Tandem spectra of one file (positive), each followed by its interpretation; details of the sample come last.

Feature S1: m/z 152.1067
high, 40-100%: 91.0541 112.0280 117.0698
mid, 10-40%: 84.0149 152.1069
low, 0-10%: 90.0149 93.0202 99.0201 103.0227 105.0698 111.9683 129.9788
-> Ion formula C9H14NO+; adduct and structure open. Class: Benzene and substituted derivatives. RT 2.5 min.
Fragment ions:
- m/z 91.0541 C7H7+ (loss of C2H7NO)
- m/z 105.0698 C8H9+ (loss of CH5NO)
- m/z 117.0698 C9H9+ (loss of H2O + NH3)
- m/z 152.1069 C9H14NO+ precursor

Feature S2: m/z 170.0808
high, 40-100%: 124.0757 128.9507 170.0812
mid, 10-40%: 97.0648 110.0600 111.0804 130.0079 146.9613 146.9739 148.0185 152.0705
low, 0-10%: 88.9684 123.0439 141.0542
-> Ion formula C8H12NO3+; adduct and structure open. RT 2.5 min.
Fragment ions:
- m/z 97.0648 C6H9O+ (loss of C2H3NO2)
- m/z 110.0600 C6H8NO+ (loss of C2H4O2)
- m/z 111.0804 C7H11O+ (loss of CHNO2)
- m/z 123.0439 C7H7O2+ (loss of CH5NO)
- m/z 124.0757 C7H10NO+ (loss of CH2O2)
- m/z 141.0542 C7H9O3+ (loss of CH3N)
- m/z 152.0705 C8H10NO2+ (loss of H2O)
- m/z 170.0812 C8H12NO3+ precursor

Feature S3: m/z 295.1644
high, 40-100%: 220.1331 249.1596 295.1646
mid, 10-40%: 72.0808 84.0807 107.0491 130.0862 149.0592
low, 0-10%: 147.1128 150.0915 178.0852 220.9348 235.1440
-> Ion C15H23N2O4+, likely [M+H]+ of C15H22N2O4; structure open. RT 2.5 min.
Fragment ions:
- m/z 72.0808 C4H10N+
- m/z 84.0807 C5H10N+
- m/z 107.0491 C7H7O+ (loss of C8H16N2O3)
- m/z 130.0862 C6H12NO2+ (loss of C9H11NO2)
- m/z 147.1128 C6H15N2O2+ (loss of C9H8O2)
- m/z 149.0592 C9H9O2+ (loss of C6H14N2O2)
- m/z 150.0915 C9H12NO+ (loss of C6H11NO3)
- m/z 220.1331 C13H18NO2+ (loss of C2H5NO2)
- m/z 235.1440 C13H19N2O2+ (loss of C2H4O2)
- m/z 249.1596 C14H21N2O2+ (loss of CH2O2)
- m/z 295.1646 C15H23N2O4+ precursor

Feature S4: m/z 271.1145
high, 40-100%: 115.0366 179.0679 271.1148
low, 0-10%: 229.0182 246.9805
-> Ion C11H20NaO6+, likely [M+Na]+ of C11H20O6; structure open. RT 2.6 min.
Fragment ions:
- m/z 115.0366 C3H8NaO3+ (loss of C8H12O3)
- m/z 179.0679 C8H12NaO3+ (loss of C3H8O3)
- m/z 271.1148 C11H20NaO6+ precursor

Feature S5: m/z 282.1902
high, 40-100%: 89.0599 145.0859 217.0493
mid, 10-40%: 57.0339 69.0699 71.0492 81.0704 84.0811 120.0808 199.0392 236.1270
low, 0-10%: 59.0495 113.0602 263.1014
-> Ion C12H28NO6+, likely [M+NH4]+ of C12H24O6; structure open. RT 2.7 min.
Possible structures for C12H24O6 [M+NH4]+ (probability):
- 18-Crown-6, C1COCCOCCOCCOCCOCCO1 0.26
- other 0.74
Fragment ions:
- m/z 57.0339 C3H5O+
- m/z 59.0495 C3H7O+
- m/z 69.0699 C5H9+
- m/z 71.0492 C4H7O+
- m/z 81.0704 C6H9+
- m/z 89.0599 C4H9O2+ (loss of C8H19NO4)
- m/z 113.0602 C6H9O2+ (loss of C6H19NO4)
- m/z 145.0859 C7H13O3+ (loss of C5H15NO3)

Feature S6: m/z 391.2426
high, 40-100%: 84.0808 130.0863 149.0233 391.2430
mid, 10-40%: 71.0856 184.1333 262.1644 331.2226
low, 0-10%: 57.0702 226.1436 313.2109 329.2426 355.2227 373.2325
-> Ion C18H35N2O7+, likely [M+H]+ of C18H34N2O7; structure open. Class: Carboxylic acids and derivatives. RT 2.7 min.
Fragment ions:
- m/z 57.0702 C4H9+
- m/z 71.0856 C5H11+
- m/z 84.0808 C5H10N+
- m/z 130.0863 C6H12NO2+
- m/z 149.0233 C8H5O3+
- m/z 184.1333 C10H18NO2+
- m/z 226.1436 C12H20NO3+ (loss of C6H15NO4)
- m/z 262.1644 C12H24NO5+ (loss of C6H11NO2)
- m/z 329.2426 C17H33N2O4+ (loss of CH2O3)
- m/z 331.2226 C16H31N2O5+ (loss of C2H4O2)
- m/z 355.2227 C18H31N2O5+ (loss of 2 H2O)
- m/z 373.2325 C18H33N2O6+ (loss of H2O)
- m/z 391.2430 C18H35N2O7+ precursor

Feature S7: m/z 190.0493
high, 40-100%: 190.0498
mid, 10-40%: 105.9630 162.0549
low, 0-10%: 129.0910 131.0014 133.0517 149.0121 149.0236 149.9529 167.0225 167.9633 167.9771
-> Ion C10H8NO3+, likely [M+H]+ of C10H7NO3; structure open. RT 2.8 min.
Possible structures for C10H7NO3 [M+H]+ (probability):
- Kynurenic acid, O=C(O)c1cc(=O)c2ccccc2[nH]1 0.30
- 8-hydroxy-2-quinolinecarboxylic acid, O=C(O)c1ccc2cccc(O)c2n1 0.07
- other 0.63
Fragment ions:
- m/z 149.0236 C8H5O3+ (loss of C2H3N)
- m/z 162.0549 C9H8NO2+ (loss of CO)
- m/z 190.0498 C10H8NO3+ precursor

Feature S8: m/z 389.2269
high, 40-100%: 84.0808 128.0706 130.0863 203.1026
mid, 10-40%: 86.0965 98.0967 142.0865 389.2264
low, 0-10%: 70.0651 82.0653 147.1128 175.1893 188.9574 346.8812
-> Ion C18H33N2O7+, likely [M+H]+ of C18H32N2O7; structure open. Class: Carboxylic acids and derivatives. RT 2.8 min.
Fragment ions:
- m/z 70.0651 C4H8N+
- m/z 82.0653 C5H8N+
- m/z 84.0808 C5H10N+
- m/z 86.0965 C5H12N+
- m/z 98.0967 C6H12N+
- m/z 128.0706 C6H10NO2+
- m/z 130.0863 C6H12NO2+
- m/z 142.0865 C7H12NO2+
- m/z 147.1128 C6H15N2O2+
- m/z 203.1026 C8H15N2O4+ (loss of C10H18O3)
- m/z 389.2264 C18H33N2O7+ precursor

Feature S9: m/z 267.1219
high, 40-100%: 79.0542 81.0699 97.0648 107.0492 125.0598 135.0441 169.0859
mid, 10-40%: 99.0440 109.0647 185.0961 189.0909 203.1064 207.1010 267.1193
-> Ion formula C14H19O5+; adduct and structure open. RT 2.8 min.
Fragment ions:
- m/z 79.0542 C6H7+ (loss of C8H12O5)
- m/z 81.0699 C6H9+ (loss of C8H10O5)
- m/z 97.0648 C6H9O+ (loss of C8H10O4)
- m/z 99.0440 C5H7O2+ (loss of C9H12O3)
- m/z 107.0492 C7H7O+ (loss of C7H12O4)
- m/z 109.0647 C7H9O+ (loss of C7H10O4)
- m/z 125.0598 C7H9O2+ (loss of C7H10O3)
- m/z 135.0441 C8H7O2+ (loss of C6H12O3)
- m/z 169.0859 C9H13O3+ (loss of C5H6O2)
- m/z 185.0961 C13H13O+ (loss of CH6O4)
- m/z 189.0909 C12H13O2+ (loss of C2H6O3)
- m/z 203.1064 C13H15O2+ (loss of CH2O2 + H2O)
- m/z 207.1010 C12H15O3+ (loss of C2H4O2)

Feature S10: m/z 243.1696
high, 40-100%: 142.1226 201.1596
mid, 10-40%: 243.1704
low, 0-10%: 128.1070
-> Ion C12H23N2O3+, likely [M+H]+ of C12H22N2O3; structure open. Class: Carboxylic acids and derivatives. RT 2.8 min.
Fragment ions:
- m/z 128.1070 C7H14NO+ (loss of C5H9NO2)
- m/z 142.1226 C8H16NO+ (loss of C4H7NO2)
- m/z 201.1596 C10H21N2O2+ (loss of C2H2O)
- m/z 243.1704 C12H23N2O3+ precursor

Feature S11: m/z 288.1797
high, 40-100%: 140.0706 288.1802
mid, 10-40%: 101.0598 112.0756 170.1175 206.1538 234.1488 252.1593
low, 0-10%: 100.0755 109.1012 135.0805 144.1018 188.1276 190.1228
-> Ion C14H26NO5+, likely [M+H]+ of C14H25NO5; structure open. RT 2.8 min.
Fragment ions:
- m/z 100.0755 C5H10NO+ (loss of C9H16O4)
- m/z 101.0598 C5H9O2+ (loss of C9H17NO3)
- m/z 109.1012 C8H13+ (loss of C6H13NO5)
- m/z 112.0756 C6H10NO+ (loss of C8H16O4)
- m/z 135.0805 C9H11O+ (loss of C5H15NO4)
- m/z 140.0706 C7H10NO2+ (loss of C7H16O3)
- m/z 144.1018 C7H14NO2+ (loss of C7H12O3)
- m/z 170.1175 C9H16NO2+ (loss of C5H10O3)
- m/z 188.1276 C9H18NO3+ (loss of C5H8O2)
- m/z 190.1228 C12H16NO+ (loss of C2H10O4)
- m/z 206.1538 C13H20NO+ (loss of CH6O4)
- m/z 234.1488 C14H20NO2+ (loss of 3 H2O)
- m/z 252.1593 C14H22NO3+ (loss of 2 H2O)
- m/z 288.1802 C14H26NO5+ precursor

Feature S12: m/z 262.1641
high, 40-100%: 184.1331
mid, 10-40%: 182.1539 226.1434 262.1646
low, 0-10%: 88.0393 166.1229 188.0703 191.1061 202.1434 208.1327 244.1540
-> Ion C12H24NO5+, likely [M+H]+ of C12H23NO5; structure open. RT 2.9 min.
Fragment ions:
- m/z 88.0393 C3H6NO2+ (loss of C9H18O3)
- m/z 166.1229 C10H16NO+ (loss of C2H8O4)
- m/z 182.1539 C11H20NO+ (loss of CH4O4)
- m/z 184.1331 C10H18NO2+ (loss of C2H6O3)
- m/z 191.1061 C12H15O2+ (loss of H9NO3)
- m/z 202.1434 C10H20NO3+ (loss of C2H4O2)
- m/z 208.1327 C12H18NO2+ (loss of 3 H2O)
- m/z 226.1434 C12H20NO3+ (loss of 2 H2O)
- m/z 244.1540 C12H22NO4+ (loss of H2O)
- m/z 262.1646 C12H24NO5+ precursor

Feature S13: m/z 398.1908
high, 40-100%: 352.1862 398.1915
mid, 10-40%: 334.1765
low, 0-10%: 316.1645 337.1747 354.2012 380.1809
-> Ion formula probably C18H28N3O7+. RT 2.9 min.
Fragment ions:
- m/z 334.1765 C17H24N3O4+ (loss of CH2O2 + H2O)
- m/z 337.1747 C17H25N2O5+ (loss of CH3NO2)
- m/z 352.1862 C17H26N3O5+ (loss of CH2O2)
- m/z 380.1809 C18H26N3O6+ (loss of H2O)
- m/z 398.1915 C18H28N3O7+ precursor

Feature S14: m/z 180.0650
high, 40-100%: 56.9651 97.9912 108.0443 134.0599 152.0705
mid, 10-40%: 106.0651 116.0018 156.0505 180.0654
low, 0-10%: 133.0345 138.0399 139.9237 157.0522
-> Ion formula C9H10NO3+; adduct and structure open. RT 2.9 min.
Fragment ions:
- m/z 106.0651 C7H8N+ (loss of C2H2O3)
- m/z 108.0443 C6H6NO+ (loss of C3H4O2)
- m/z 134.0599 C8H8NO+ (loss of CH2O2)
- m/z 152.0705 C8H10NO2+ (loss of CO)
- m/z 180.0654 C9H10NO3+ precursor

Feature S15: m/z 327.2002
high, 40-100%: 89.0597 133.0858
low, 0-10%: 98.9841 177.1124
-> [M+H]+ of C14H30O8: heptaethylene glycol, OCCOCCOCCOCCOCCOCCOCCO. Class: Organooxygen compounds. RT 2.9 min.
Possible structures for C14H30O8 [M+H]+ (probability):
- heptaethylene glycol, OCCOCCOCCOCCOCCOCCOCCO 0.96
- other 0.04
Fragment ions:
- m/z 89.0597 C4H9O2+ (*CCOCCO)
- m/z 133.0858 C6H13O3+ (*CCOCCOCCO)
- m/z 177.1124 C8H17O4+ (*CCOCCOCCOCCO)

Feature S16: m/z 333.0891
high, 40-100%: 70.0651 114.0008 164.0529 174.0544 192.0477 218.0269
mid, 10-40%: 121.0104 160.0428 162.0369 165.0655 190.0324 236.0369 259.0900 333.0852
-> Ion C16H17N2O4S+, likely [M+H]+ of C16H16N2O4S; structure open. RT 2.9 min.
Possible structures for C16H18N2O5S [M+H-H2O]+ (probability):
- CC1(C)SC2C(NC(=O)C(O)c3ccccc3)C(=O)N2C1C(=O)O 0.11
- other 0.89
Fragment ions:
- m/z 70.0651 C4H8N+
- m/z 114.0008 C4H4NOS+
- m/z 121.0104 C7H5S+
- m/z 160.0428 C6H10NO2S+ (loss of C10H7NO2)
- m/z 162.0369 C9H8NS+ (loss of C7H9NO4)
- m/z 164.0529 C9H10NS+ (loss of C7H7NO4)
- m/z 165.0655 C8H9N2O2+ (loss of C8H8O2S)
- m/z 174.0544 C10H8NO2+ (loss of C6H9NO2S)
- m/z 190.0324 C10H8NOS+ (loss of C6H9NO3)
- m/z 192.0477 C10H10NOS+ (loss of C6H7NO3)
- m/z 218.0269 C11H8NO2S+ (loss of C5H9NO2)
- m/z 236.0369 C11H10NO3S+ (loss of C5H7NO)
- m/z 259.0900 C14H15N2OS+ (loss of C2H2O3)

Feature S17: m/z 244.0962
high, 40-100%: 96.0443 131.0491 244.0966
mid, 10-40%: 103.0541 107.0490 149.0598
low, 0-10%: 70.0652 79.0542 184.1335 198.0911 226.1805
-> Ion formula C14H14NO3+; adduct and structure open. Class: Phenylpropanoic acids. RT 3.1 min.
Possible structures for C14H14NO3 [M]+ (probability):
- 2-(3-hydroxypyridin-1-ium-1-yl)-3-phenylpropanoate, O=C(O)C(Cc1ccccc1)[n+]1cccc(O)c1 0.30
- other 0.70
Fragment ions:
- m/z 96.0443 C5H6NO+ (loss of C9H8O2)
- m/z 103.0541 C8H7+ (loss of C6H7NO3)
- m/z 107.0490 C7H7O+ (loss of C7H7NO2)
- m/z 131.0491 C9H7O+ (loss of C5H7NO2)
- m/z 149.0598 C9H9O2+ (loss of C5H5NO)
- m/z 244.0966 C14H14NO3+ precursor

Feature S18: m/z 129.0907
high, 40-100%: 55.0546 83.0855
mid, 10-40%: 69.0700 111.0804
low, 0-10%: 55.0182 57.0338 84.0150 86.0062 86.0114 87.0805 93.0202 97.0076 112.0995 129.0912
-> Ion C7H13O2+, likely [M+H]+ of C7H12O2; structure open. Class: Lactones. RT 3.1 min.
Possible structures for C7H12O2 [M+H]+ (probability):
- CCC1CCCC(=O)O1 0.04
- 4-butan-2-yloxetan-2-one, CCC(C)C1CC(=O)O1 0.04
- CC1CCC(=O)OC1C 0.04
- other 0.88
Fragment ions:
- m/z 55.0182 C3H3O+ (loss of C4H10O)
- m/z 55.0546 C4H7+ (loss of C3H6O2)
- m/z 57.0338 C3H5O+ (loss of C4H8O)
- m/z 69.0700 C5H9+ (loss of C2H4O2)
- m/z 83.0855 C6H11+ (loss of CH2O2)
- m/z 111.0804 C7H11O+ (loss of H2O)
- m/z 129.0912 C7H13O2+ precursor

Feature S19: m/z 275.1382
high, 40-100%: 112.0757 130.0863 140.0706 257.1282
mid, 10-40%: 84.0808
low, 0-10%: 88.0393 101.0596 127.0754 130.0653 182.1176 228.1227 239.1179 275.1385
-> Ion C15H19N2O3+, likely [M+H]+ of C15H18N2O3; structure open. RT 3.1 min.
Possible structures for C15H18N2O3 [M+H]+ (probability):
- O=C(O)CCCCNCC(=O)c1c[nH]c2ccccc12 (in silico) 0.10
- other 0.90
Fragment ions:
- m/z 84.0808 C5H10N+ (loss of C10H9NO3)
- m/z 101.0596 C5H9O2+ (loss of C10H10N2O)
- m/z 112.0757 C6H10NO+ (loss of C9H9NO2)
- m/z 127.0754 C7H11O2+ (loss of C8H8N2O)
- m/z 130.0653 C9H8N+ (loss of C6H11NO3)
- m/z 130.0863 C6H12NO2+ (loss of C9H7NO)
- m/z 140.0706 C7H10NO2+ (loss of C8H9NO)
- m/z 182.1176 C10H16NO2+ (loss of C5H3NO)
- m/z 239.1179 C15H15N2O+ (loss of 2 H2O)
- m/z 257.1282 C15H17N2O2+ (loss of H2O)
- m/z 275.1385 C15H19N2O3+ precursor

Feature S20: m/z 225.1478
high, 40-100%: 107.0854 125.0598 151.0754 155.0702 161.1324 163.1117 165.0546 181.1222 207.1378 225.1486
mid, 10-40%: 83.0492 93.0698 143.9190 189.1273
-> Ion formula C13H21O3+; adduct and structure open. RT 3.1 min.
Fragment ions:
- m/z 83.0492 C5H7O+ (loss of C8H14O2)
- m/z 93.0698 C7H9+ (loss of C6H12O3)
- m/z 107.0854 C8H11+ (loss of C5H10O3)
- m/z 125.0598 C7H9O2+ (loss of C6H12O)
- m/z 151.0754 C9H11O2+ (loss of C4H10O)
- m/z 155.0702 C8H11O3+ (loss of C5H10)
- m/z 161.1324 C12H17+ (loss of CH2O2 + H2O)
- m/z 163.1117 C11H15O+ (loss of C2H6O2)
- m/z 181.1222 C11H17O2+ (loss of C2H4O)
- m/z 189.1273 C13H17O+ (loss of 2 H2O)
- m/z 207.1378 C13H19O2+ (loss of H2O)
- m/z 225.1486 C13H21O3+ precursor

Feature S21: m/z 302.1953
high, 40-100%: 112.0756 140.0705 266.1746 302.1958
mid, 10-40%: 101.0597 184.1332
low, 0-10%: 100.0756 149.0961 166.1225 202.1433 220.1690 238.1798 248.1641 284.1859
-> Ion C15H28NO5+, likely [M+H]+ of C15H27NO5; structure open. RT 3.1 min.
Fragment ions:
- m/z 100.0756 C5H10NO+
- m/z 101.0597 C5H9O2+
- m/z 112.0756 C6H10NO+ (loss of C9H18O4)
- m/z 140.0705 C7H10NO2+ (loss of C8H18O3)
- m/z 149.0961 C10H13O+ (loss of C5H15NO4)
- m/z 166.1225 C10H16NO+ (loss of C5H12O4)
- m/z 184.1332 C10H18NO2+ (loss of C5H10O3)
- m/z 202.1433 C10H20NO3+ (loss of C5H8O2)
- m/z 220.1690 C14H22NO+ (loss of CH6O4)
- m/z 238.1798 C14H24NO2+ (loss of CH2O2 + H2O)
- m/z 248.1641 C15H22NO2+ (loss of 3 H2O)
- m/z 266.1746 C15H24NO3+ (loss of 2 H2O)
- m/z 284.1859 C15H26NO4+ (loss of H2O)
- m/z 302.1958 C15H28NO5+ precursor

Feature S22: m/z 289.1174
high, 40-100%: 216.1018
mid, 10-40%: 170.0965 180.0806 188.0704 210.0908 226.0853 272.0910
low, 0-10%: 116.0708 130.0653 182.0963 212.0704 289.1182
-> Ion formula C15H17N2O4+; adduct and structure open. Class: Harmala alkaloids. RT 3.2 min.
Fragment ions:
- m/z 170.0965 C12H12N+ (loss of C3H5NO4)
- m/z 180.0806 C13H10N+ (loss of C2H7NO4)
- m/z 182.0963 C13H12N+ (loss of C2H5NO4)
- m/z 188.0704 C11H10NO2+ (loss of C4H7NO2)
- m/z 210.0908 C14H12NO+ (loss of CH5NO3)
- m/z 216.1018 C13H14NO2+ (loss of C2H3NO2)
- m/z 226.0853 C14H12NO2+ (loss of CH5NO2)
- m/z 272.0910 C15H14NO4+ (loss of NH3)
- m/z 289.1182 C15H17N2O4+ precursor

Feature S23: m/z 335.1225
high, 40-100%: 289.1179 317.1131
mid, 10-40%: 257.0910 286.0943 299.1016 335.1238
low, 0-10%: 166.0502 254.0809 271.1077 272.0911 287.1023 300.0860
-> Ion C16H19N2O6+, likely [M+H]+ of C16H18N2O6; structure open. RT 3.2 min.
Fragment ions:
- m/z 166.0502 C8H8NO3+ (loss of C8H11NO3)
- m/z 254.0809 C15H12NO3+ (loss of CH7NO3)
- m/z 257.0910 C14H13N2O3+ (loss of C2H6O3)
- m/z 271.1077 C15H15N2O3+ (loss of CH2O2 + H2O)
- m/z 272.0911 C15H14NO4+ (loss of CH5NO2)
- m/z 286.0943 C15H14N2O4+•
- m/z 287.1023 C15H15N2O4+ (loss of CH4O2)
- m/z 289.1179 C15H17N2O4+ (loss of CH2O2)
- m/z 299.1016 C16H15N2O4+ (loss of 2 H2O)
- m/z 300.0860 C16H14NO5+ (loss of H2O + NH3)
- m/z 317.1131 C16H17N2O5+ (loss of H2O)
- m/z 335.1238 C16H19N2O6+ precursor

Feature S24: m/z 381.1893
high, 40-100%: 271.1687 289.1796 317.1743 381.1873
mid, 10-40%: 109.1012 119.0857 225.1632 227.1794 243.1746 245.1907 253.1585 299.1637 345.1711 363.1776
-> Ion C20H29O7+, likely [M+H]+ of C20H28O7; structure open. RT 3.2 min.
Fragment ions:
- m/z 109.1012 C8H13+
- m/z 119.0857 C9H11+
- m/z 225.1632 C17H21+ (loss of C3H8O7)
- m/z 227.1794 C17H23+ (loss of C3H6O7)
- m/z 243.1746 C17H23O+ (loss of C3H6O6)
- m/z 245.1907 C17H25O+ (loss of C3H4O6)
- m/z 253.1585 C18H21O+ (loss of C2H8O6)
- m/z 271.1687 C18H23O2+ (loss of C2H6O5)
- m/z 289.1796 C18H25O3+ (loss of C2H4O4)
- m/z 299.1637 C19H23O3+ (loss of CH6O4)
- m/z 317.1743 C19H25O4+ (loss of CH2O2 + H2O)
- m/z 381.1873 C20H29O7+ precursor

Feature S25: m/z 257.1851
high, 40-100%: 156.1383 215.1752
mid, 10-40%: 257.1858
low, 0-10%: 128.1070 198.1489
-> Ion formula C13H25N2O3+; adduct and structure open. RT 3.2 min.
Fragment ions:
- m/z 128.1070 C7H14NO+ (loss of C6H11NO2)
- m/z 156.1383 C9H18NO+ (loss of C4H7NO2)
- m/z 215.1752 C11H23N2O2+ (loss of C2H2O)
- m/z 257.1858 C13H25N2O3+ precursor

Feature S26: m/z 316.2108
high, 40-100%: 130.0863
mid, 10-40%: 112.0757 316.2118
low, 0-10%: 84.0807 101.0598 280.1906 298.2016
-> Ion C16H30NO5+, likely [M+H]+ of C16H29NO5; structure open. RT 3.3 min.
Fragment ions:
- m/z 84.0807 C5H10N+
- m/z 101.0598 C5H9O2+
- m/z 112.0757 C6H10NO+
- m/z 130.0863 C6H12NO2+ (loss of C10H18O3)
- m/z 280.1906 C16H26NO3+ (loss of 2 H2O)
- m/z 298.2016 C16H28NO4+ (loss of H2O)
- m/z 316.2118 C16H30NO5+ precursor

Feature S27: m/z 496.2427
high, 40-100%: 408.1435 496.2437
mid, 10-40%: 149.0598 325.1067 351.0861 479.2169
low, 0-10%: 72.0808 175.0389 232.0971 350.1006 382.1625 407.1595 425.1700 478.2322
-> Ion C27H34N3O6+, likely [M+H]+ of C27H33N3O6; structure open. RT 3.4 min.
Possible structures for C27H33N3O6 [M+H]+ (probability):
- COc1ccc2cc1Oc1cc(cc(OC)c1O)C=CC(=O)NCCCCNCCCNC(=O)C=C2 0.07
- COc1cc2ccc1Oc1cc(cc(OC)c1O)C=CC(=O)NCCCCNCCCNC(=O)C=C2 (in silico) 0.05
- COc1c2ccc(c1OC)Oc1cc(ccc1O)C=CC(=O)NCCCNCCCCNC(=O)C=C2 0.04
- other 0.84
Fragment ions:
- m/z 72.0808 C4H10N+
- m/z 149.0598 C9H9O2+
- m/z 175.0389 C10H7O3+
- m/z 232.0971 C13H14NO3+
- m/z 325.1067 C19H17O5+ (loss of C8H17N3O)
- m/z 351.0861 C20H15O6+ (loss of C7H19N3)
- m/z 407.1595 C23H23N2O5+ (loss of C4H11NO)
- m/z 408.1435 C23H22NO6+ (loss of C4H12N2)
- m/z 425.1700 C23H25N2O6+ (loss of C4H9N)
- m/z 478.2322 C27H32N3O5+ (loss of H2O)
- m/z 479.2169 C27H31N2O6+ (loss of NH3)
- m/z 496.2437 C27H34N3O6+ precursor

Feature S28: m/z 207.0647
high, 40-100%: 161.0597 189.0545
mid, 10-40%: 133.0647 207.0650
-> Ion C11H11O4+, likely [M+H]+ of C11H10O4; structure open. RT 3.4 min.
Fragment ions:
- m/z 133.0647 C9H9O+ (loss of C2H2O3)
- m/z 161.0597 C10H9O2+ (loss of CH2O2)
- m/z 189.0545 C11H9O3+ (loss of H2O)
- m/z 207.0650 C11H11O4+ precursor

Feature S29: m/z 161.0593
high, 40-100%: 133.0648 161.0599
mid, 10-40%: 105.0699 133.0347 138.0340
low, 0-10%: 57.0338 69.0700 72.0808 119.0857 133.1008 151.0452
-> Ion formula C10H9O2+; adduct and structure open. RT 3.4 min.
Fragment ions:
- m/z 57.0338 C3H5O+ (loss of C7H4O)
- m/z 105.0699 C8H9+ (loss of C2O2)
- m/z 133.0648 C9H9O+ (loss of CO)
- m/z 161.0599 C10H9O2+ precursor

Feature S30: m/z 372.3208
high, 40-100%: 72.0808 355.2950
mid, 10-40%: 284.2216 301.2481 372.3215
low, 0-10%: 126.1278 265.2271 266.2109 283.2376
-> Ion formula probably C20H42N3O3+. RT 3.4 min.
Fragment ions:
- m/z 72.0808 C4H10N+
- m/z 126.1278 C8H16N+
- m/z 284.2216 C16H30NO3+ (loss of C4H12N2)
- m/z 301.2481 C16H33N2O3+ (loss of C4H9N)
- m/z 355.2950 C20H39N2O3+ (loss of NH3)
- m/z 372.3215 C20H42N3O3+ precursor

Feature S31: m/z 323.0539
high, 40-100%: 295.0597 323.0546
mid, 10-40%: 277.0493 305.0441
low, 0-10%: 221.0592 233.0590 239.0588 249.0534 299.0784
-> Ion C18H11O6+, likely [M+H]+ of C18H10O6; structure open. RT 3.4 min.
Fragment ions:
- m/z 221.0592 C15H9O2+ (loss of C3H2O4)
- m/z 277.0493 C17H9O4+ (loss of CH2O2)
- m/z 295.0597 C17H11O5+ (loss of CO)
- m/z 323.0546 C18H11O6+ precursor

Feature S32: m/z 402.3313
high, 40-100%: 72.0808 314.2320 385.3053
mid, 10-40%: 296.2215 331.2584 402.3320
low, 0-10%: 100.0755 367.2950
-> Ion C21H44N3O4+, likely [M+H]+ of C21H43N3O4; structure open. RT 3.5 min.
Possible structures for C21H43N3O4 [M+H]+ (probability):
- NCCCCNCCCNC(=O)CC(O)CCCCCCCCCCC(=O)O (in silico) 0.07
- NCCCNCCCCNC(=O)CC(O)CCCCCCCCCCC(=O)O (in silico) 0.04
- other 0.89
Fragment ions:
- m/z 72.0808 C4H10N+
- m/z 100.0755 C5H10NO+
- m/z 314.2320 C17H32NO4+ (loss of C4H12N2)
- m/z 331.2584 C17H35N2O4+ (loss of C4H9N)
- m/z 385.3053 C21H41N2O4+ (loss of NH3)
- m/z 402.3320 C21H44N3O4+ precursor

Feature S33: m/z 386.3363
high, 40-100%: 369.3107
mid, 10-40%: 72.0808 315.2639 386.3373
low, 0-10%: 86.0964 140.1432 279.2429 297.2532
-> Ion C21H44N3O3+, likely [M+H]+ of C21H43N3O3; structure open. Class: Fatty Acyls. RT 3.5 min.
Possible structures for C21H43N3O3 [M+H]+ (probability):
- NCCCCNCCCCCNC(=O)CCCCCCCCCCC(=O)O (in silico) 0.16
- other 0.84
Fragment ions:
- m/z 72.0808 C4H10N+
- m/z 86.0964 C5H12N+
- m/z 140.1432 C9H18N+
- m/z 315.2639 C17H35N2O3+ (loss of C4H9N)
- m/z 369.3107 C21H41N2O3+ (loss of NH3)
- m/z 386.3373 C21H44N3O3+ precursor

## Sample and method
Species: Loxodonta africana
Instrument: Q Exactive
Material: feces
Method: LC-MS/MS, Q Exactive, DDA
Extract: 50% methanol
Title: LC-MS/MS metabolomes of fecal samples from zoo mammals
